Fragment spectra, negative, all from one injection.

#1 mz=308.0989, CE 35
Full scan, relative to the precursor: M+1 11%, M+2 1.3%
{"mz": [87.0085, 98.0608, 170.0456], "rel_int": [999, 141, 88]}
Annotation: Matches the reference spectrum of N-acetylneuraminate. Formula C11H19NO9, ion [M-H]-, structure C(O)(CO)C(O)C1OC(O)(C(=O)O)CC(O)C1NC(C)=O. The isomer Aceneuramic acid (CC(=O)NC(C(O)CC(=O)C(=O)O)C(O)C(O)C(O)CO) fits about as well. (Organic oxygen compounds / Organooxygen compounds). Retention 1.3 min.
Peak assignments: 170.0456: C7H8NO4- (C4H10O5 lost); 98.0608: C5H8NO-; 87.0085: C3H3O3-

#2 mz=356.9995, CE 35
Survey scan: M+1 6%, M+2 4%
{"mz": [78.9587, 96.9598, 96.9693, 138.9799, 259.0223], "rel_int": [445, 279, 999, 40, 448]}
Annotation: The ion is C6H15O13P2-. Retention 1.4 min.
Peak assignments: 259.0223: C6H12O9P- (H3PO4 lost); 138.9799: C2H4O5P-; 96.9693: H2O4P-; 78.9587: O3P-

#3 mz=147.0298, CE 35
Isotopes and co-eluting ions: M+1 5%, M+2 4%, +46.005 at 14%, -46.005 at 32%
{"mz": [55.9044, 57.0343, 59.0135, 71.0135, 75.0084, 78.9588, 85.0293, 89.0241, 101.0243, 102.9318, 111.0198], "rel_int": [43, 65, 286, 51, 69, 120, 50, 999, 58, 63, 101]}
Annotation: The ion is C5H7O5-. Retention 1.3 min.
Peak assignments: 101.0243: C4H5O3- (CH2O2 lost); 89.0241: C3H5O3- (C2H2O2 lost); 85.0293: C4H5O2- (CH2O3 lost); 75.0084: C2H3O3- (C3H4O2 lost); 71.0135: C3H3O2- (C2H4O3 lost); 59.0135: C2H3O2- (C3H4O3 lost); 57.0343: C3H5O- (C2H2O4 lost)

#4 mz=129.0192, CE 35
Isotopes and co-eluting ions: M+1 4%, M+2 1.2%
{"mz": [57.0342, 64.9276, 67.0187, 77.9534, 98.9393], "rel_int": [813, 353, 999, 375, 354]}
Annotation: The ion is C5H5O4-. Retention 1.3 min.
Peak assignments: 67.0187: C4H3O- (CH2O3 lost); 57.0342: C3H5O- (C2O3 lost)

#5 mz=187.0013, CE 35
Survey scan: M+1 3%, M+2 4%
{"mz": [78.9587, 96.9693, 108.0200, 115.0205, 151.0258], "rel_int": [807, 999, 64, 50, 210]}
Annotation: Likely formula C3H9O7P ([M-H]-, ion C3H8O7P-). Class: Organic phosphoric acids and derivatives. Retention 1.3 min.
Peak assignments: 96.9693: H2O4P- (C3H6O3 lost); 78.9587: O3P- (C3H8O4 lost)
Structure candidates for C3H9O7P [M-H]-, most likely first: 32% [(2R)-2,3,3-trihydroxypropyl] dihydrogen phosphate, O=P(O)(O)OCC(O)C(O)O; 11% 1,2,3-trihydroxypropyl dihydrogen phosphate, O=P(O)(O)OC(O)C(O)CO; 6% 2,2,3-trihydroxypropyl dihydrogen phosphate, O=P(O)(O)OCC(O)(O)CO; 3% CC(O)C(O)(O)OP(=O)(O)O (in silico); 48% other

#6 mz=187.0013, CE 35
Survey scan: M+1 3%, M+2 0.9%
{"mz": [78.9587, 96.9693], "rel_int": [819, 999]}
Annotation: Likely formula C3H9O7P ([M-H]-, ion C3H8O7P-). Retention 1.4 min.
Peak assignments: 96.9693: H2O4P- (C3H6O3 lost); 78.9587: O3P- (C3H8O4 lost)
Structure candidates for C3H9O7P [M-H]-, most likely first: 32% [(2R)-2,3,3-trihydroxypropyl] dihydrogen phosphate, O=P(O)(O)OCC(O)C(O)O; 11% 1,2,3-trihydroxypropyl dihydrogen phosphate, O=P(O)(O)OC(O)C(O)CO; 6% 2,2,3-trihydroxypropyl dihydrogen phosphate, O=P(O)(O)OCC(O)(O)CO; 3% CC(O)C(O)(O)OP(=O)(O)O (in silico); 48% other

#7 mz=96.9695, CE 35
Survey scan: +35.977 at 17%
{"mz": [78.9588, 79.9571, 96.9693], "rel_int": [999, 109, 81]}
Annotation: The ion is H2O4P-. Possibly formed in the source. Retention 1.3 min.
Peak assignments: 96.9693: H2O4P- (precursor); 78.9588: O3P- (H2O lost)

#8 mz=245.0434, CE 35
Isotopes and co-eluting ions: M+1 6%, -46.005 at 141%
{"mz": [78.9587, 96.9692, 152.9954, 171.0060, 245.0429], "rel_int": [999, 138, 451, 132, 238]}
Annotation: The ion is C6H14O8P-. Retention 1.2 min.
Peak assignments: 245.0429: C6H14O8P- (precursor); 171.0060: C3H8O6P- (C3H6O2 lost); 152.9954: C3H6O5P- (C3H8O3 lost); 96.9692: H2O4P- (C6H12O4 lost); 78.9587: O3P- (C6H14O5 lost)

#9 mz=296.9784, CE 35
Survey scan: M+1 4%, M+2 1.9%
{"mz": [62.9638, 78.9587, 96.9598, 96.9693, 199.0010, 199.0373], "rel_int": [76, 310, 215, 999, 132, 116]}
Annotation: Likely formula C4H12O11P2 ([M-H]-, ion C4H11O11P2-). Retention 1.1 min.
Peak assignments: 199.0010: C4H8O7P- (H3PO4 lost); 96.9693: H2O4P-; 78.9587: O3P-
Structure candidates for C4H12O11P2 [M-H]-, most likely first: 14% O=P(O)(O)OCC(O)C(O)C(O)OP(=O)(O)O (in silico); 11% O=P(O)(O)OP(=O)(O)OC(O)C(O)C(O)CO; 3% O=P(O)(O)OCC(O)C(COP(=O)(O)O)OO (in silico); 72% other

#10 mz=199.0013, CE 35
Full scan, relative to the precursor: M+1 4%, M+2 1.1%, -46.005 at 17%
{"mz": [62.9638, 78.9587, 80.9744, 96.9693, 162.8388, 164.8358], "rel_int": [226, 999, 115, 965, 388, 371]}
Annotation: The ion is C4H8O7P-. Retention 1.5 min.
Peak assignments: 96.9693: H2O4P- (C4H6O3 lost); 80.9744: H2O3P- (C4H6O4 lost); 78.9587: O3P- (C4H8O4 lost)

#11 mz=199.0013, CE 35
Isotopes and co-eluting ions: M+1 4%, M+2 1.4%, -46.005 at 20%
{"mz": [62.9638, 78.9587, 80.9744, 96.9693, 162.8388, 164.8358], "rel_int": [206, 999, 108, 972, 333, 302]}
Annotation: The ion is C4H8O7P-. Retention 1.2 min.
Peak assignments: 96.9693: H2O4P- (C4H6O3 lost); 80.9744: H2O3P- (C4H6O4 lost); 78.9587: O3P- (C4H8O4 lost)

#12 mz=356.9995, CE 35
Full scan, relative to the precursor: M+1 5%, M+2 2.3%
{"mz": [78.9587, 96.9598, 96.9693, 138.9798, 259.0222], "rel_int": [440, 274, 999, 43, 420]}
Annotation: The ion is C6H15O13P2-. Retention 1.3 min.
Peak assignments: 259.0222: C6H12O9P- (H3PO4 lost); 138.9798: C2H4O5P-; 96.9693: H2O4P-; 78.9587: O3P-

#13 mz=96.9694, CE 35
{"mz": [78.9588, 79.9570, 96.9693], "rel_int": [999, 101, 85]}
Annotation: The ion is H2O4P-. Possibly formed in the source. Retention 1.5 min.
Peak assignments: 96.9693: H2O4P- (precursor); 78.9588: O3P- (H2O lost)

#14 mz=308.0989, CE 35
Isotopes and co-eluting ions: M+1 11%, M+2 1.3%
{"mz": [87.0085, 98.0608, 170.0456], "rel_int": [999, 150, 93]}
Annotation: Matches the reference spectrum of N-acetylneuraminate. Formula C11H19NO9, ion [M-H]-, structure CC(=O)NC1C(O)CC(O)(C(=O)O)OC1C(O)C(O)CO. The isomer Aceneuramic acid (CC(=O)NC(C(O)CC(=O)C(=O)O)C(O)C(O)C(O)CO) fits about as well. Class: Organooxygen compounds. Retention 1.2 min.
Peak assignments: 170.0456: C7H8NO4- (C4H10O5 lost); 98.0608: C5H8NO-; 87.0085: C3H3O3-

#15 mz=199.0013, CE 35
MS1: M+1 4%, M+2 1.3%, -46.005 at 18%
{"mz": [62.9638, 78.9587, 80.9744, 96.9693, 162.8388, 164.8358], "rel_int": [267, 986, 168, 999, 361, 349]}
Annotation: The ion is C4H8O7P-. Retention 1.4 min.
Peak assignments: 96.9693: H2O4P- (C4H6O3 lost); 80.9744: H2O3P- (C4H6O4 lost); 78.9587: O3P- (C4H8O4 lost)

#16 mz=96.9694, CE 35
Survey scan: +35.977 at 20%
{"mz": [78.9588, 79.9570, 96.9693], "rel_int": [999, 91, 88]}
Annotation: The ion is H2O4P-. Possibly formed in the source. Retention 1.2 min.
Peak assignments: 96.9693: H2O4P- (precursor); 78.9588: O3P- (H2O lost)

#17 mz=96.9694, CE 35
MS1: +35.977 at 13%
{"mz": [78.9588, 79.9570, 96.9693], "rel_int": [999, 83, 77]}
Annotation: The ion is H2O4P-. Possibly formed in the source. Retention 1.4 min.
Peak assignments: 96.9693: H2O4P- (precursor); 78.9588: O3P- (H2O lost)

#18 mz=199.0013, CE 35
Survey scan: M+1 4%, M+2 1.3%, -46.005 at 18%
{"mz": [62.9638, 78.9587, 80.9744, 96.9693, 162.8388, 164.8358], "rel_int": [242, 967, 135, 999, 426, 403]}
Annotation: The ion is C4H8O7P-. Retention 1.3 min.
Peak assignments: 96.9693: H2O4P- (C4H6O3 lost); 80.9744: H2O3P- (C4H6O4 lost); 78.9587: O3P- (C4H8O4 lost)

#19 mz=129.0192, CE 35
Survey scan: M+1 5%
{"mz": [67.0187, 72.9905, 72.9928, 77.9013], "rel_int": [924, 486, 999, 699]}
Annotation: The ion is C5H5O4-. Retention 1.4 min.
Peak assignments: 72.9928: C2HO3- (C3H4O lost); 67.0187: C4H3O- (CH2O3 lost)

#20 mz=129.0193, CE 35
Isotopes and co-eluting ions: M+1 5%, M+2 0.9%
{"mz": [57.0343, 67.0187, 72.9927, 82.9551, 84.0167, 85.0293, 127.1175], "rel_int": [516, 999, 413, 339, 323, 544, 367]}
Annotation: The ion is C5H5O4-. Retention 1.2 min.
Peak assignments: 85.0293: C4H5O2- (CO2 lost); 72.9927: C2HO3- (C3H4O lost); 67.0187: C4H3O- (CH2O3 lost); 57.0343: C3H5O- (C2O3 lost)

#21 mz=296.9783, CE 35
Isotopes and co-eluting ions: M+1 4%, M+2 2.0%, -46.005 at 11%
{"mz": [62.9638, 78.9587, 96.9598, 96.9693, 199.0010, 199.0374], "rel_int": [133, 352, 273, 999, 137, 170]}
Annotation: The ion is C4H11O11P2-. Retention 1.2 min.
Peak assignments: 199.0010: C4H8O7P- (H3PO4 lost); 96.9693: H2O4P-; 78.9587: O3P-

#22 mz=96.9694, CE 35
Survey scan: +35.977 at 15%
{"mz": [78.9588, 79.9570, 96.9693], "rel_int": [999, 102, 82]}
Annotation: The ion is H2O4P-. Possibly formed in the source. Retention 1.3 min.
Peak assignments: 96.9693: H2O4P- (precursor); 78.9588: O3P- (H2O lost)

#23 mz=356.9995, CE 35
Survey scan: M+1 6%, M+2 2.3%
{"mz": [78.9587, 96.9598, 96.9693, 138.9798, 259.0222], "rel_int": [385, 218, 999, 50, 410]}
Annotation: The ion is C6H15O13P2-. Retention 1.1 min.
Peak assignments: 259.0222: C6H12O9P- (H3PO4 lost); 138.9798: C2H4O5P-; 96.9693: H2O4P-; 78.9587: O3P-

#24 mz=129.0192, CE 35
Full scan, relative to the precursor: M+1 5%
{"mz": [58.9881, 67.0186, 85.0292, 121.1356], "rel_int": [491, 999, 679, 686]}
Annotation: The ion is C5H5O4-. Retention 1.3 min.
Peak assignments: 85.0292: C4H5O2- (CO2 lost); 67.0186: C4H3O- (CH2O3 lost)

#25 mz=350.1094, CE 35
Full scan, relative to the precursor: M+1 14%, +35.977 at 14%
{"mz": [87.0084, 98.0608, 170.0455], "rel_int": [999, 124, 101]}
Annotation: Likely formula C13H21NO10 ([M-H]-, ion C13H20NO10-). Class: Organooxygen compounds. Retention 1.4 min.
Peak assignments: 170.0455: C7H8NO4- (C6H12O6 lost); 98.0608: C5H8NO-; 87.0084: C3H3O3-
Structure candidates for C13H21NO10 [M-H]-, most likely first: 47% N-Acetyl-9-O-acetylneuraminic acid, CC(=O)NC1C(O)CC(O)(C(=O)O)OC1C(O)C(O)COC(C)=O; 10% 7-O-Acetyl-N-acetylneuraminic acid, CC(=O)NC1C(O)CC(O)(C(=O)O)OC1C(OC(C)=O)C(O)CO; 5% CC(=O)NC(C(O)CC(=O)C(=O)O)C(O)C(O)C(O)COC(C)=O; 4% CC(=O)NC1C(O)CC(O)(C(=O)O)OC1C(O)C(CO)OC(C)=O; 3% CC(=O)NC1C(OC(C)=O)CC(O)(C(=O)O)OC1C(O)C(O)CO; 31% other

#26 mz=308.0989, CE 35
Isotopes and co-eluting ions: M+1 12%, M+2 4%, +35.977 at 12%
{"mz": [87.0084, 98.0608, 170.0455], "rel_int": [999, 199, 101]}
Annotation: Neutral formula C11H19NO9 ([M-H]-); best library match N-acetylneuraminate, SMILES CC(=O)NC1C(O)CC(O)(C(=O)O)OC1C(O)C(O)CO. The spectrum does not separate it from Aceneuramic acid (CC(=O)NC(C(O)CC(=O)C(=O)O)C(O)C(O)C(O)CO). Belongs to Organic oxygen compounds > Organooxygen compounds. Retention 1.2 min.
Peak assignments: 170.0455: C7H8NO4- (C4H10O5 lost); 98.0608: C5H8NO-; 87.0084: C3H3O3-

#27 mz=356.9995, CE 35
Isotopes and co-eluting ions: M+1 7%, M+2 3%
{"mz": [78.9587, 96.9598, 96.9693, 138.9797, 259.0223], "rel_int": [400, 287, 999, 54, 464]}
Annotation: The ion is C6H15O13P2-. Retention 1.2 min.
Peak assignments: 259.0223: C6H12O9P- (H3PO4 lost); 138.9797: C2H4O5P-; 96.9693: H2O4P-; 78.9587: O3P-

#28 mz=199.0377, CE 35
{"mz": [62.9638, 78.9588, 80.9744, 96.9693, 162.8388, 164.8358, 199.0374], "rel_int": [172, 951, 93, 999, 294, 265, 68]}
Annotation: The ion is C5H12O6P-. Retention 1.2 min.
Peak assignments: 199.0374: C5H12O6P- (precursor); 96.9693: H2O4P- (C5H10O2 lost); 80.9744: H2O3P- (C5H10O3 lost); 78.9588: O3P- (C5H12O3 lost)
Structure candidates for C5H13O6P [M-H]-, most likely first: 18% OCC(CO)(CO)COP(O)O; 6% [(2R,3S)-2,3,4-trihydroxypentyl] dihydrogen phosphite, CC(O)C(O)C(O)COP(O)O; 76% other

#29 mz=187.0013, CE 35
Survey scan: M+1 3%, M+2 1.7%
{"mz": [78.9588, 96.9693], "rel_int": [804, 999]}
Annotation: Likely formula C3H9O7P ([M-H]-, ion C3H8O7P-). Class: Organic phosphoric acids and derivatives. Retention 1.4 min.
Peak assignments: 96.9693: H2O4P- (C3H6O3 lost); 78.9588: O3P- (C3H8O4 lost)
Structure candidates for C3H9O7P [M-H]-, most likely first: 32% [(2R)-2,3,3-trihydroxypropyl] dihydrogen phosphate, O=P(O)(O)OCC(O)C(O)O; 11% 1,2,3-trihydroxypropyl dihydrogen phosphate, O=P(O)(O)OC(O)C(O)CO; 6% 2,2,3-trihydroxypropyl dihydrogen phosphate, O=P(O)(O)OCC(O)(O)CO; 3% CC(O)C(O)(O)OP(=O)(O)O (in silico); 48% other

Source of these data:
Sample origin: Homo sapiens
Instrument: Thermo Fusion Tribrid Orbitrap
This injection: treatment: none (non-IBD control); clinical group: non-IBD control; material: colon biopsy; sample source: Biopsy; factor: Control; chromatography: Reversed phase; ACQUITY UPLC CSH C18 (100 x 1 mm, 1.7 um)
Data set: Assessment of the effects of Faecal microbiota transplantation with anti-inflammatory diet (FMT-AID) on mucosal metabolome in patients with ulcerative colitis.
